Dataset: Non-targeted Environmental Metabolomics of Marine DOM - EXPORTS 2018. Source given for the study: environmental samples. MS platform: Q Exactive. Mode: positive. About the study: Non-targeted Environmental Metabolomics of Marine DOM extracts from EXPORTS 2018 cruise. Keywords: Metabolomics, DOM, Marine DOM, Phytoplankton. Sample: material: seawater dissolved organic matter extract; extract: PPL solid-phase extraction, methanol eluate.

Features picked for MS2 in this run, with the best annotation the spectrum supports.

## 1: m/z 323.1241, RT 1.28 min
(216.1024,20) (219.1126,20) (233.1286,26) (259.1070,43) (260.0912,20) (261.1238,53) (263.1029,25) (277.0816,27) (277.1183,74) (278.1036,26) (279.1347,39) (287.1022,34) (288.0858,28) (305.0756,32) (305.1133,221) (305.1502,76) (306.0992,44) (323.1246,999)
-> Ion formula C15H19N2O6+; adduct and structure open.
Peak assignments: m/z 216.1024 C13H14NO2+; m/z 219.1126 C12H15N2O2+; m/z 233.1286 C13H17N2O2+ (loss of C2H2O4); m/z 259.1070 C14H15N2O3+ (loss of CH2O2 + H2O); m/z 260.0912 C14H14NO4+ (loss of CH5NO2); m/z 261.1238 C14H17N2O3+ (loss of CH2O3); m/z 263.1029 C13H15N2O4+ (loss of C2H4O2); m/z 277.0816 C13H13N2O5+ (loss of C2H6O); m/z 277.1183 C14H17N2O4+ (loss of CH2O2); m/z 279.1347 C14H19N2O4+ (loss of CO2); m/z 287.1022 C15H15N2O4+ (loss of 2 H2O); m/z 305.1133 C15H17N2O5+ (loss of H2O); m/z 323.1246 C15H19N2O6+ precursor

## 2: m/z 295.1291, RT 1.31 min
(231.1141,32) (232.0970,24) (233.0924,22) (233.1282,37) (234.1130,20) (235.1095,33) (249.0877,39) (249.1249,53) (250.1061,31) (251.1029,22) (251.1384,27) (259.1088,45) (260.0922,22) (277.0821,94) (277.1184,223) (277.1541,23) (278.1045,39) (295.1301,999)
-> Ion formula C14H19N2O5+; adduct and structure open.
Peak assignments: m/z 232.0970 C13H14NO3+ (loss of CH5NO2); m/z 233.0924 C12H13N2O3+ (loss of C2H6O2); m/z 233.1282 C13H17N2O2+ (loss of CH2O3); m/z 234.1130 C13H16NO3+ (loss of CH3NO2); m/z 249.0877 C12H13N2O4+ (loss of C2H6O); m/z 251.1029 C12H15N2O4+ (loss of C2H4O); m/z 251.1384 C13H19N2O3+ (loss of CO2); m/z 259.1088 C14H15N2O3+ (loss of 2 H2O); m/z 260.0922 C14H14NO4+ (loss of H2O + NH3); m/z 277.1184 C14H17N2O4+ (loss of H2O); m/z 295.1301 C14H19N2O5+ precursor

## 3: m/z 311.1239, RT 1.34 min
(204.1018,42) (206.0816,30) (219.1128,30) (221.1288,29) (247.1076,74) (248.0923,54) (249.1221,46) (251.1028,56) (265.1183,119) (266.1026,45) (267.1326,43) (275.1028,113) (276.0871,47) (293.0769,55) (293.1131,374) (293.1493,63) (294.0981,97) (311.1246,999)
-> C14H19N2O6+; most likely C14H18N2O6 as [M+H]+. No structure assigned.
Peak assignments: m/z 204.1018 C12H14NO2+; m/z 206.0816 C11H12NO3+; m/z 219.1128 C12H15N2O2+ (loss of C2H4O4); m/z 221.1288 C12H17N2O2+ (loss of C2H2O4); m/z 247.1076 C13H15N2O3+ (loss of CH2O2 + H2O); m/z 248.0923 C13H14NO4+ (loss of CH5NO2); m/z 251.1028 C12H15N2O4+ (loss of C2H4O2); m/z 265.1183 C13H17N2O4+ (loss of CH2O2); m/z 266.1026 C13H16NO5+ (loss of CH3NO); m/z 275.1028 C14H15N2O4+ (loss of 2 H2O); m/z 276.0871 C14H14NO5+ (loss of H2O + NH3); m/z 293.1131 C14H17N2O5+ (loss of H2O); m/z 294.0981 C14H16NO6+ (loss of NH3); m/z 311.1246 C14H19N2O6+ precursor

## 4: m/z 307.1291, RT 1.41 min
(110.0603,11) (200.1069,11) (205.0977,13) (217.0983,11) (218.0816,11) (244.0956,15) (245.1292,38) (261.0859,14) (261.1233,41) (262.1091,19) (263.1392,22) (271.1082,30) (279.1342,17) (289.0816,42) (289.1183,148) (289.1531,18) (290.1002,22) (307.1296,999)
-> Ion formula C15H19N2O5+; adduct and structure open.
Peak assignments: m/z 110.0603 C6H8NO+; m/z 200.1069 C13H14NO+; m/z 205.0977 C11H13N2O2+; m/z 217.0983 C12H13N2O2+ (loss of C3H6O3); m/z 218.0816 C12H12NO3+ (loss of C3H7NO2); m/z 245.1292 C14H17N2O2+ (loss of CH2O3); m/z 261.1233 C14H17N2O3+ (loss of CH2O2); m/z 263.1392 C14H19N2O3+ (loss of CO2); m/z 271.1082 C15H15N2O3+ (loss of 2 H2O); m/z 279.1342 C14H19N2O4+ (loss of CO); m/z 289.1183 C15H17N2O4+ (loss of H2O); m/z 307.1296 C15H19N2O5+ precursor

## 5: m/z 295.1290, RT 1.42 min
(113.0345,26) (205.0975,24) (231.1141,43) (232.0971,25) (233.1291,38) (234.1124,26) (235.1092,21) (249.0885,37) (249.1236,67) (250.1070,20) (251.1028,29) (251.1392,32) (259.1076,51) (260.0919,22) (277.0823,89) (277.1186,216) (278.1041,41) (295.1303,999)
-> Ion formula C14H19N2O5+; adduct and structure open.
Peak assignments: m/z 113.0345 C4H5N2O2+; m/z 205.0975 C11H13N2O2+ (loss of C3H6O3); m/z 232.0971 C13H14NO3+ (loss of CH5NO2); m/z 233.1291 C13H17N2O2+ (loss of CH2O3); m/z 234.1124 C13H16NO3+ (loss of CH3NO2); m/z 249.1236 C13H17N2O3+ (loss of CH2O2); m/z 250.1070 C13H16NO4+ (loss of CH3NO); m/z 251.1028 C12H15N2O4+ (loss of C2H4O); m/z 251.1392 C13H19N2O3+ (loss of CO2); m/z 259.1076 C14H15N2O3+ (loss of 2 H2O); m/z 260.0919 C14H14NO4+ (loss of H2O + NH3); m/z 277.1186 C14H17N2O4+ (loss of H2O); m/z 295.1303 C14H19N2O5+ precursor

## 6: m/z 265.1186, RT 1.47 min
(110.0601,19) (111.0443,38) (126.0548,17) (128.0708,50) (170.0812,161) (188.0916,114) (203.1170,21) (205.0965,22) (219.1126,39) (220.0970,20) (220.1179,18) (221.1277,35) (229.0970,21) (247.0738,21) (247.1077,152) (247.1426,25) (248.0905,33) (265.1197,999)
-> Ion formula C13H17N2O4+; adduct and structure open.
Peak assignments: m/z 110.0601 C6H8NO+; m/z 111.0443 C6H7O2+; m/z 126.0548 C6H8NO2+; m/z 128.0708 C6H10NO2+; m/z 170.0812 C8H12NO3+ (loss of C5H5NO); m/z 188.0916 C8H14NO4+ (loss of C5H3N); m/z 205.0965 C11H13N2O2+ (loss of C2H4O2); m/z 219.1126 C12H15N2O2+ (loss of CH2O2); m/z 220.0970 C12H14NO3+ (loss of CH3NO); m/z 221.1277 C12H17N2O2+ (loss of CO2); m/z 229.0970 C13H13N2O2+ (loss of 2 H2O); m/z 247.1077 C13H15N2O3+ (loss of H2O); m/z 265.1197 C13H17N2O4+ precursor

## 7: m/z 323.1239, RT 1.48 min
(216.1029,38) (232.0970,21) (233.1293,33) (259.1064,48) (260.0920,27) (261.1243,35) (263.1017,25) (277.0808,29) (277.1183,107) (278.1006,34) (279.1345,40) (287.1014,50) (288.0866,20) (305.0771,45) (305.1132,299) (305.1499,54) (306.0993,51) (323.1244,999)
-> Ion formula C15H19N2O6+; adduct and structure open.
Peak assignments: m/z 216.1029 C13H14NO2+; m/z 232.0970 C13H14NO3+ (loss of C2H5NO3); m/z 233.1293 C13H17N2O2+ (loss of C2H2O4); m/z 260.0920 C14H14NO4+ (loss of CH5NO2); m/z 261.1243 C14H17N2O3+ (loss of CH2O3); m/z 277.1183 C14H17N2O4+ (loss of CH2O2); m/z 279.1345 C14H19N2O4+ (loss of CO2); m/z 288.0866 C15H14NO5+ (loss of H2O + NH3); m/z 305.1132 C15H17N2O5+ (loss of H2O); m/z 323.1244 C15H19N2O6+ precursor

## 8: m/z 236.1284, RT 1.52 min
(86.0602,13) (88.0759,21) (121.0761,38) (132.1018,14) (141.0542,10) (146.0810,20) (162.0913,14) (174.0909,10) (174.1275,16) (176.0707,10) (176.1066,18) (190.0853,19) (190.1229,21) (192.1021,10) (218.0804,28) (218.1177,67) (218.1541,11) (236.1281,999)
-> Ion formula C13H18NO3+; adduct and structure open.
Peak assignments: m/z 86.0602 C4H8NO+; m/z 88.0759 C4H10NO+; m/z 132.1018 C6H14NO2+; m/z 141.0542 C7H9O3+ (loss of C6H9N); m/z 146.0810 C6H12NO3+ (loss of C7H6); m/z 162.0913 C10H12NO+ (loss of C3H6O2); m/z 174.0909 C11H12NO+ (loss of C2H6O2); m/z 174.1275 C12H16N+ (loss of CH2O3); m/z 176.0707 C10H10NO2+ (loss of C3H8O); m/z 176.1066 C11H14NO+ (loss of C2H4O2); m/z 190.1229 C12H16NO+ (loss of CH2O2); m/z 192.1021 C11H14NO2+ (loss of C2H4O); m/z 218.1177 C13H16NO2+ (loss of H2O); m/z 236.1281 C13H18NO3+ precursor

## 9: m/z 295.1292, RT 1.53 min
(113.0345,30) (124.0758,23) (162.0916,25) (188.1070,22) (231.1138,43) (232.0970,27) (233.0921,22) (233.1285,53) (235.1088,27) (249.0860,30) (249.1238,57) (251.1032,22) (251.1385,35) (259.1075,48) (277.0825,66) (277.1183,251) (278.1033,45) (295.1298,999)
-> Ion formula C14H19N2O5+; adduct and structure open.
Peak assignments: m/z 113.0345 C4H5N2O2+; m/z 124.0758 C7H10NO+; m/z 162.0916 C10H12NO+; m/z 188.1070 C12H14NO+; m/z 231.1138 C13H15N2O2+ (loss of CH2O2 + H2O); m/z 232.0970 C13H14NO3+ (loss of CH5NO2); m/z 233.0921 C12H13N2O3+ (loss of C2H6O2); m/z 233.1285 C13H17N2O2+ (loss of CH2O3); m/z 235.1088 C12H15N2O3+ (loss of C2H4O2); m/z 249.1238 C13H17N2O3+ (loss of CH2O2); m/z 251.1032 C12H15N2O4+ (loss of C2H4O); m/z 251.1385 C13H19N2O3+ (loss of CO2); m/z 259.1075 C14H15N2O3+ (loss of 2 H2O); m/z 277.1183 C14H17N2O4+ (loss of H2O); m/z 278.1033 C14H16NO5+ (loss of NH3); m/z 295.1298 C14H19N2O5+ precursor

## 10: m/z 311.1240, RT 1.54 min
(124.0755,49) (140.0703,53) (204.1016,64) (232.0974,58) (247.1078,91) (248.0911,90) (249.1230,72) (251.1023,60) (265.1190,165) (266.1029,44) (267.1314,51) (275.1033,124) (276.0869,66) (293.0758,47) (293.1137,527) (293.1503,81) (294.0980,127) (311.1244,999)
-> C14H19N2O6+; most likely C14H18N2O6 as [M+H]+. No structure assigned.
Peak assignments: m/z 124.0755 C7H10NO+; m/z 140.0703 C7H10NO2+; m/z 204.1016 C12H14NO2+; m/z 232.0974 C13H14NO3+ (loss of CH5NO3); m/z 247.1078 C13H15N2O3+ (loss of CH2O2 + H2O); m/z 248.0911 C13H14NO4+ (loss of CH5NO2); m/z 249.1230 C13H17N2O3+ (loss of CH2O3); m/z 251.1023 C12H15N2O4+ (loss of C2H4O2); m/z 265.1190 C13H17N2O4+ (loss of CH2O2); m/z 266.1029 C13H16NO5+ (loss of CH3NO); m/z 275.1033 C14H15N2O4+ (loss of 2 H2O); m/z 276.0869 C14H14NO5+ (loss of H2O + NH3); m/z 293.1137 C14H17N2O5+ (loss of H2O); m/z 294.0980 C14H16NO6+ (loss of NH3); m/z 311.1244 C14H19N2O6+ precursor

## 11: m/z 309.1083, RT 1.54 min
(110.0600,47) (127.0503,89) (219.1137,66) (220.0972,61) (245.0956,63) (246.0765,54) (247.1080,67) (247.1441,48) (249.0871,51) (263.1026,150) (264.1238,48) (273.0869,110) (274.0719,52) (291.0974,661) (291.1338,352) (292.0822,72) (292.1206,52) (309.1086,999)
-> Ion formula C14H17N2O6+; adduct and structure open.
Peak assignments: m/z 110.0600 C6H8NO+; m/z 127.0503 C5H7N2O2+; m/z 219.1137 C12H15N2O2+ (loss of C2H2O4); m/z 220.0972 C12H14NO3+ (loss of C2H3NO3); m/z 246.0765 C13H12NO4+ (loss of CH5NO2); m/z 247.1080 C13H15N2O3+ (loss of CH2O3); m/z 249.0871 C12H13N2O4+ (loss of C2H4O2); m/z 263.1026 C13H15N2O4+ (loss of CH2O2); m/z 273.0869 C14H13N2O4+ (loss of 2 H2O); m/z 274.0719 C14H12NO5+ (loss of H2O + NH3); m/z 291.0974 C14H15N2O5+ (loss of H2O); m/z 292.0822 C14H14NO6+ (loss of NH3); m/z 309.1086 C14H17N2O6+ precursor

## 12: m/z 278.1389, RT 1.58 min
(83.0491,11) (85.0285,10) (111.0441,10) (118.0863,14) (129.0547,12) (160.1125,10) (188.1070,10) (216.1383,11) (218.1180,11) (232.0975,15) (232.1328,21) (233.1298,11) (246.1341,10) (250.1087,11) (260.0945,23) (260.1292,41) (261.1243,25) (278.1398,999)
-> Ion formula C15H20NO4+; adduct and structure open.
Peak assignments: m/z 83.0491 C5H7O+; m/z 85.0285 C4H5O2+; m/z 111.0441 C6H7O2+; m/z 118.0863 C5H12NO2+; m/z 129.0547 C6H9O3+; m/z 160.1125 C11H14N+; m/z 188.1070 C12H14NO+ (loss of C3H6O3); m/z 216.1383 C14H18NO+ (loss of CH2O3); m/z 218.1180 C13H16NO2+ (loss of C2H4O2); m/z 232.0975 C13H14NO3+ (loss of C2H6O); m/z 232.1328 C14H18NO2+ (loss of CH2O2); m/z 260.1292 C15H18NO3+ (loss of H2O); m/z 278.1398 C15H20NO4+ precursor

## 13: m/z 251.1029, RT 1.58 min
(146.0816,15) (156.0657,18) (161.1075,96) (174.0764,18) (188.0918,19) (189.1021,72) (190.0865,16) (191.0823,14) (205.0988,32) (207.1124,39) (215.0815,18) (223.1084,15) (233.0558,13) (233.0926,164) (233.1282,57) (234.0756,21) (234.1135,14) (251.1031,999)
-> Ion formula C12H15N2O4+; adduct and structure open.
Peak assignments: m/z 146.0816 C6H12NO3+; m/z 156.0657 C7H10NO3+ (loss of C5H5NO); m/z 161.1075 C10H13N2+ (loss of C2H2O4); m/z 174.0764 C7H12NO4+ (loss of C5H3N); m/z 189.1021 C11H13N2O+ (loss of CH2O3); m/z 190.0865 C11H12NO2+ (loss of CH3NO2); m/z 191.0823 C10H11N2O2+ (loss of C2H4O2); m/z 207.1124 C11H15N2O2+ (loss of CO2); m/z 215.0815 C12H11N2O2+ (loss of 2 H2O); m/z 223.1084 C11H15N2O3+ (loss of CO); m/z 233.0926 C12H13N2O3+ (loss of H2O); m/z 234.0756 C12H12NO4+ (loss of NH3); m/z 251.1031 C12H15N2O4+ precursor

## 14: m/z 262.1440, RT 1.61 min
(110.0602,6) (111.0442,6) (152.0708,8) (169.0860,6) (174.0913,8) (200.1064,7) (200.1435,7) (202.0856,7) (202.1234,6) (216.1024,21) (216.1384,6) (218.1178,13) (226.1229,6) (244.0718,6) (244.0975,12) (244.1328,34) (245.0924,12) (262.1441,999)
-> Ion formula C15H20NO3+; adduct and structure open.
Peak assignments: m/z 110.0602 C6H8NO+; m/z 111.0442 C6H7O2+; m/z 152.0708 C8H10NO2+; m/z 169.0860 C9H13O3+ (loss of C6H7N); m/z 174.0913 C11H12NO+ (loss of C4H8O2); m/z 200.1064 C13H14NO+ (loss of C2H6O2); m/z 200.1435 C14H18N+ (loss of CH2O3); m/z 202.0856 C12H12NO2+ (loss of C3H8O); m/z 202.1234 C13H16NO+ (loss of C2H4O2); m/z 216.1024 C13H14NO2+ (loss of C2H6O); m/z 216.1384 C14H18NO+ (loss of CH2O2); m/z 218.1178 C13H16NO2+ (loss of C2H4O); m/z 226.1229 C15H16NO+ (loss of 2 H2O); m/z 244.1328 C15H18NO2+ (loss of H2O); m/z 262.1441 C15H20NO3+ precursor

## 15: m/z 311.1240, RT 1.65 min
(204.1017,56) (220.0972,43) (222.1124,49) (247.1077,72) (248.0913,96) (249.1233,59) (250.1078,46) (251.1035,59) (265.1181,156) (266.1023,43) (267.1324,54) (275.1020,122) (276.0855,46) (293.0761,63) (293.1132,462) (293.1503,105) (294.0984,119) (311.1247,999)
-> C14H19N2O6+; most likely C14H18N2O6 as [M+H]+. No structure assigned.
Peak assignments: m/z 204.1017 C12H14NO2+; m/z 220.0972 C12H14NO3+ (loss of C2H5NO3); m/z 222.1124 C12H16NO3+ (loss of C2H3NO3); m/z 247.1077 C13H15N2O3+ (loss of CH2O2 + H2O); m/z 248.0913 C13H14NO4+ (loss of CH5NO2); m/z 249.1233 C13H17N2O3+ (loss of CH2O3); m/z 250.1078 C13H16NO4+ (loss of CH3NO2); m/z 251.1035 C12H15N2O4+ (loss of C2H4O2); m/z 265.1181 C13H17N2O4+ (loss of CH2O2); m/z 266.1023 C13H16NO5+ (loss of CH3NO); m/z 275.1020 C14H15N2O4+ (loss of 2 H2O); m/z 293.1132 C14H17N2O5+ (loss of H2O); m/z 294.0984 C14H16NO6+ (loss of NH3); m/z 311.1247 C14H19N2O6+ precursor

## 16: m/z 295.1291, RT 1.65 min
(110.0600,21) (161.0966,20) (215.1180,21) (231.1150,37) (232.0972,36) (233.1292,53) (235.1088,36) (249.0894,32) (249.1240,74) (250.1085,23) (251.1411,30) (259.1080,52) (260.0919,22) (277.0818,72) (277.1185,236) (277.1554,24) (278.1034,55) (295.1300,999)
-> Ion formula C14H19N2O5+; adduct and structure open.
Peak assignments: m/z 110.0600 C6H8NO+; m/z 161.0966 C11H13O+; m/z 215.1180 C13H15N2O+ (loss of CH4O4); m/z 232.0972 C13H14NO3+ (loss of CH5NO2); m/z 233.1292 C13H17N2O2+ (loss of CH2O3); m/z 235.1088 C12H15N2O3+ (loss of C2H4O2); m/z 249.1240 C13H17N2O3+ (loss of CH2O2); m/z 250.1085 C13H16NO4+ (loss of CH3NO); m/z 259.1080 C14H15N2O3+ (loss of 2 H2O); m/z 260.0919 C14H14NO4+ (loss of H2O + NH3); m/z 277.1185 C14H17N2O4+ (loss of H2O); m/z 278.1034 C14H16NO5+ (loss of NH3); m/z 295.1300 C14H19N2O5+ precursor

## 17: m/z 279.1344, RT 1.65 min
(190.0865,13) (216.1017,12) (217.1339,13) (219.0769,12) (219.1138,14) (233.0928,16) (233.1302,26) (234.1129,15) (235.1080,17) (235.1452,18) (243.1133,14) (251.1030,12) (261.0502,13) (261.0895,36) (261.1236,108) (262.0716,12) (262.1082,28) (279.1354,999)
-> Ion formula C14H19N2O4+; adduct and structure open.
Peak assignments: m/z 190.0865 C11H12NO2+ (loss of C3H7NO2); m/z 216.1017 C13H14NO2+ (loss of CH5NO2); m/z 217.1339 C13H17N2O+ (loss of CH2O3); m/z 219.0769 C11H11N2O3+ (loss of C3H8O); m/z 219.1138 C12H15N2O2+ (loss of C2H4O2); m/z 233.0928 C12H13N2O3+ (loss of C2H6O); m/z 234.1129 C13H16NO3+ (loss of CH3NO); m/z 235.1080 C12H15N2O3+ (loss of C2H4O); m/z 235.1452 C13H19N2O2+ (loss of CO2); m/z 243.1133 C14H15N2O2+ (loss of 2 H2O); m/z 251.1030 C12H15N2O4+ (loss of C2H4); m/z 261.1236 C14H17N2O3+ (loss of H2O); m/z 262.1082 C14H16NO4+ (loss of NH3); m/z 279.1354 C14H19N2O4+ precursor

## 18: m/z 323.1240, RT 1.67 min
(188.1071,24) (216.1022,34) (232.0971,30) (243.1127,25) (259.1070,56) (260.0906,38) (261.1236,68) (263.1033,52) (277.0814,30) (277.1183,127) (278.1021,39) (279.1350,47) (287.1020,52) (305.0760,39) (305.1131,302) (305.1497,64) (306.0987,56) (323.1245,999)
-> Ion formula C15H19N2O6+; adduct and structure open.
Peak assignments: m/z 188.1071 C12H14NO+; m/z 216.1022 C13H14NO2+; m/z 232.0971 C13H14NO3+ (loss of C2H5NO3); m/z 243.1127 C14H15N2O2+ (loss of CH4O4); m/z 259.1070 C14H15N2O3+ (loss of CH2O2 + H2O); m/z 261.1236 C14H17N2O3+ (loss of CH2O3); m/z 263.1033 C13H15N2O4+ (loss of C2H4O2); m/z 277.0814 C13H13N2O5+ (loss of C2H6O); m/z 277.1183 C14H17N2O4+ (loss of CH2O2); m/z 278.1021 C14H16NO5+ (loss of CH3NO); m/z 279.1350 C14H19N2O4+ (loss of CO2); m/z 287.1020 C15H15N2O4+ (loss of 2 H2O); m/z 305.1131 C15H17N2O5+ (loss of H2O); m/z 323.1245 C15H19N2O6+ precursor

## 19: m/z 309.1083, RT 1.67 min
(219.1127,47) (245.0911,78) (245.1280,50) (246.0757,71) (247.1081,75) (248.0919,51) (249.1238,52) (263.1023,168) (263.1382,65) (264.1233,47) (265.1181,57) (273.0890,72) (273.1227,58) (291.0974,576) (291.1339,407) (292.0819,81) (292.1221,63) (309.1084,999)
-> Ion formula C14H17N2O6+; adduct and structure open.
Peak assignments: m/z 219.1127 C12H15N2O2+ (loss of C2H2O4); m/z 246.0757 C13H12NO4+ (loss of CH5NO2); m/z 247.1081 C13H15N2O3+ (loss of CH2O3); m/z 248.0919 C13H14NO4+ (loss of CH3NO2); m/z 263.1023 C13H15N2O4+ (loss of CH2O2); m/z 265.1181 C13H17N2O4+ (loss of CO2); m/z 291.0974 C14H15N2O5+ (loss of H2O); m/z 292.0819 C14H14NO6+ (loss of NH3); m/z 309.1084 C14H17N2O6+ precursor

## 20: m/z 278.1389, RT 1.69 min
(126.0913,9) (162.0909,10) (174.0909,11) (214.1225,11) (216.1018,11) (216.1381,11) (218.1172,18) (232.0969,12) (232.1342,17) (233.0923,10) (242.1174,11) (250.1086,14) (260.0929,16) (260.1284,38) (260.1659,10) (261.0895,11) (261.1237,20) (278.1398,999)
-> Ion formula C15H20NO4+; adduct and structure open.
Peak assignments: m/z 126.0913 C7H12NO+; m/z 162.0909 C10H12NO+; m/z 174.0909 C11H12NO+; m/z 214.1225 C14H16NO+ (loss of CH2O2 + H2O); m/z 216.1018 C13H14NO2+ (loss of C2H6O2); m/z 216.1381 C14H18NO+ (loss of CH2O3); m/z 218.1172 C13H16NO2+ (loss of C2H4O2); m/z 232.0969 C13H14NO3+ (loss of C2H6O); m/z 232.1342 C14H18NO2+ (loss of CH2O2); m/z 242.1174 C15H16NO2+ (loss of 2 H2O); m/z 250.1086 C13H16NO4+ (loss of C2H4); m/z 260.1284 C15H18NO3+ (loss of H2O); m/z 278.1398 C15H20NO4+ precursor

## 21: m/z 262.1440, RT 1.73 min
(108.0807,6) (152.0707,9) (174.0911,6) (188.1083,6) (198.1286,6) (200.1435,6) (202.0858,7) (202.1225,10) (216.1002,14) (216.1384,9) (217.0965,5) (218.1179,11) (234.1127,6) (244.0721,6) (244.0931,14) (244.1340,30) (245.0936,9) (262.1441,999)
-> Ion formula C15H20NO3+; adduct and structure open.
Peak assignments: m/z 108.0807 C7H10N+; m/z 152.0707 C8H10NO2+; m/z 174.0911 C11H12NO+ (loss of C4H8O2); m/z 198.1286 C14H16N+ (loss of CH2O2 + H2O); m/z 200.1435 C14H18N+ (loss of CH2O3); m/z 202.0858 C12H12NO2+ (loss of C3H8O); m/z 202.1225 C13H16NO+ (loss of C2H4O2); m/z 216.1384 C14H18NO+ (loss of CH2O2); m/z 218.1179 C13H16NO2+ (loss of C2H4O); m/z 234.1127 C13H16NO3+ (loss of C2H4); m/z 244.1340 C15H18NO2+ (loss of H2O); m/z 262.1441 C15H20NO3+ precursor

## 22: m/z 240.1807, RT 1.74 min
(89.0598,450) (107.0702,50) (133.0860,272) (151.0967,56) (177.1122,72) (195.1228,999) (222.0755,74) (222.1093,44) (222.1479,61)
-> C10H26NO5+; most likely C10H22O5 as [M+NH4]+. No structure assigned.
Ranked candidates for C10H22O5 [M+NH4]+: 0.43 3,6,9,12-Tetraoxatetradecan-1-ol, CCOCCOCCOCCOCCO; 0.57 something else
Peak assignments: m/z 89.0598 C4H9O2+; m/z 107.0702 C4H11O3+; m/z 151.0967 C6H15O4+ (loss of C4H11NO); m/z 177.1122 C8H17O4+ (loss of C2H9NO); m/z 195.1228 C8H19O5+ (loss of C2H7N)

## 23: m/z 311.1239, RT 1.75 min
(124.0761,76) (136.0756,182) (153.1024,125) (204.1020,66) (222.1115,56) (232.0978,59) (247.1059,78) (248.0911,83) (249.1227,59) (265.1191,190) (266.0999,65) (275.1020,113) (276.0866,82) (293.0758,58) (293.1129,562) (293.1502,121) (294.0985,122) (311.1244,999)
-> C14H19N2O6+; most likely C14H18N2O6 as [M+H]+. No structure assigned.
Peak assignments: m/z 124.0761 C7H10NO+; m/z 136.0756 C8H10NO+; m/z 153.1024 C8H13N2O+; m/z 204.1020 C12H14NO2+; m/z 232.0978 C13H14NO3+ (loss of CH5NO3); m/z 248.0911 C13H14NO4+ (loss of CH5NO2); m/z 249.1227 C13H17N2O3+ (loss of CH2O3); m/z 265.1191 C13H17N2O4+ (loss of CH2O2); m/z 275.1020 C14H15N2O4+ (loss of 2 H2O); m/z 276.0866 C14H14NO5+ (loss of H2O + NH3); m/z 293.1129 C14H17N2O5+ (loss of H2O); m/z 311.1244 C14H19N2O6+ precursor

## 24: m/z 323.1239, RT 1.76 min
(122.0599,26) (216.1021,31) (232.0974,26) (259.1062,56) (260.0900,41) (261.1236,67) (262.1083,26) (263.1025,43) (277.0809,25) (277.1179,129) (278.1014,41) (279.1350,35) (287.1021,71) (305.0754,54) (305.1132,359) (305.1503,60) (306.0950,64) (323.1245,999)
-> Ion formula C15H19N2O6+; adduct and structure open.
Peak assignments: m/z 122.0599 C7H8NO+; m/z 216.1021 C13H14NO2+; m/z 232.0974 C13H14NO3+ (loss of C2H5NO3); m/z 259.1062 C11H17NO6+•; m/z 261.1236 C14H17N2O3+ (loss of CH2O3); m/z 262.1083 C14H16NO4+ (loss of CH3NO2); m/z 263.1025 C13H15N2O4+ (loss of C2H4O2); m/z 277.1179 C14H17N2O4+ (loss of CH2O2); m/z 279.1350 C14H19N2O4+ (loss of CO2); m/z 287.1021 C15H15N2O4+ (loss of 2 H2O); m/z 305.1132 C15H17N2O5+ (loss of H2O); m/z 323.1245 C15H19N2O6+ precursor

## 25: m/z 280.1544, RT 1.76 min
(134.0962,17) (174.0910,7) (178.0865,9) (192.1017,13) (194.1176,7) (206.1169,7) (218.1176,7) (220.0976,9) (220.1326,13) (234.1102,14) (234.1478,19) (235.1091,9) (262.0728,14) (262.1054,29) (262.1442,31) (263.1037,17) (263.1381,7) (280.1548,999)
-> Ion formula C15H22NO4+; adduct and structure open.
Peak assignments: m/z 134.0962 C9H12N+; m/z 174.0910 C11H12NO+; m/z 178.0865 C10H12NO2+; m/z 192.1017 C11H14NO2+ (loss of C4H8O2); m/z 194.1176 C11H16NO2+ (loss of C4H6O2); m/z 206.1169 C12H16NO2+ (loss of C3H6O2); m/z 218.1176 C13H16NO2+ (loss of C2H6O2); m/z 220.0976 C12H14NO3+ (loss of C3H8O); m/z 220.1326 C13H18NO2+ (loss of C2H4O2); m/z 262.1442 C15H20NO3+ (loss of H2O); m/z 280.1548 C15H22NO4+ precursor

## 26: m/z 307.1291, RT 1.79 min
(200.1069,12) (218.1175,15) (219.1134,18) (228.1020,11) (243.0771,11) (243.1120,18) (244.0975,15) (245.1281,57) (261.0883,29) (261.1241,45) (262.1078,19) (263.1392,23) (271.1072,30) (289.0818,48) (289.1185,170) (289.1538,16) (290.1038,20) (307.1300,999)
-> Ion formula C15H19N2O5+; adduct and structure open.
Peak assignments: m/z 200.1069 C13H14NO+; m/z 218.1175 C13H16NO2+ (loss of C2H3NO3); m/z 219.1134 C12H15N2O2+ (loss of C3H4O3); m/z 228.1020 C14H14NO2+ (loss of CH5NO3); m/z 243.0771 C13H11N2O3+ (loss of C2H8O2); m/z 243.1120 C14H15N2O2+ (loss of CH2O2 + H2O); m/z 244.0975 C14H14NO3+ (loss of CH5NO2); m/z 245.1281 C14H17N2O2+ (loss of CH2O3); m/z 261.1241 C14H17N2O3+ (loss of CH2O2); m/z 262.1078 C14H16NO4+ (loss of CH3NO); m/z 263.1392 C14H19N2O3+ (loss of CO2); m/z 271.1072 C15H15N2O3+ (loss of 2 H2O); m/z 289.1185 C15H17N2O4+ (loss of H2O); m/z 307.1300 C15H19N2O5+ precursor

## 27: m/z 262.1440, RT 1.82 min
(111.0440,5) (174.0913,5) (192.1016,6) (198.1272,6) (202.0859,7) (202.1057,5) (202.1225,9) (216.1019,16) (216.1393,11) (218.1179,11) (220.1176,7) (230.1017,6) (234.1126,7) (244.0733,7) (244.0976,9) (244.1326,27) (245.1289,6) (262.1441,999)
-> Ion formula C15H20NO3+; adduct and structure open.
Peak assignments: m/z 111.0440 C6H7O2+; m/z 174.0913 C11H12NO+ (loss of C4H8O2); m/z 192.1016 C11H14NO2+ (loss of C4H6O); m/z 198.1272 C14H16N+ (loss of CH2O2 + H2O); m/z 202.0859 C12H12NO2+ (loss of C3H8O); m/z 202.1225 C13H16NO+ (loss of C2H4O2); m/z 216.1019 C13H14NO2+ (loss of C2H6O); m/z 216.1393 C14H18NO+ (loss of CH2O2); m/z 218.1179 C13H16NO2+ (loss of C2H4O); m/z 234.1126 C13H16NO3+ (loss of C2H4); m/z 244.1326 C15H18NO2+ (loss of H2O); m/z 262.1441 C15H20NO3+ precursor

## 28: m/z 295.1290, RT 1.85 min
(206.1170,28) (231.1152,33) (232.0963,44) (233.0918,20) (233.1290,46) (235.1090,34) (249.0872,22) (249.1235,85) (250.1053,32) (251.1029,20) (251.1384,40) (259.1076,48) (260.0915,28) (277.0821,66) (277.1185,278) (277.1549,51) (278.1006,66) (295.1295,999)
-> Ion formula C14H19N2O5+; adduct and structure open.
Peak assignments: m/z 206.1170 C12H16NO2+ (loss of C2H3NO3); m/z 232.0963 C13H14NO3+ (loss of CH5NO2); m/z 233.0918 C12H13N2O3+ (loss of C2H6O2); m/z 233.1290 C13H17N2O2+ (loss of CH2O3); m/z 249.0872 C12H13N2O4+ (loss of C2H6O); m/z 249.1235 C13H17N2O3+ (loss of CH2O2); m/z 251.1029 C12H15N2O4+ (loss of C2H4O); m/z 251.1384 C13H19N2O3+ (loss of CO2); m/z 259.1076 C14H15N2O3+ (loss of 2 H2O); m/z 260.0915 C14H14NO4+ (loss of H2O + NH3); m/z 277.1185 C14H17N2O4+ (loss of H2O); m/z 295.1295 C14H19N2O5+ precursor

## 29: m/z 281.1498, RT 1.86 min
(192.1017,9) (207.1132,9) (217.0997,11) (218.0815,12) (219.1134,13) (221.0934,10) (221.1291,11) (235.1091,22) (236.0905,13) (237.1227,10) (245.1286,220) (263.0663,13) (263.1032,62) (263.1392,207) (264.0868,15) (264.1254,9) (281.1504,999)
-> Ion formula C14H21N2O4+; adduct and structure open.
Ranked candidates for C14H20N2O4 [M+H]+: 0.16 NCCCC(NC(Cc1ccccc1)C(=O)O)C(=O)O; 0.09 2,5-bis(propylamino)terephthalic acid, CCCNc1cc(C(=O)O)c(NCCC)cc1C(=O)O; 0.75 something else
Peak assignments: m/z 192.1017 C11H14NO2+ (loss of C3H7NO2); m/z 207.1132 C11H15N2O2+ (loss of C3H6O2); m/z 218.0815 C12H12NO3+ (loss of C2H9NO); m/z 219.1134 C12H15N2O2+ (loss of C2H6O2); m/z 221.1291 C12H17N2O2+ (loss of C2H4O2); m/z 237.1227 C12H17N2O3+ (loss of C2H4O); m/z 245.1286 C14H17N2O2+ (loss of 2 H2O); m/z 263.1392 C14H19N2O3+ (loss of H2O); m/z 281.1504 C14H21N2O4+ precursor
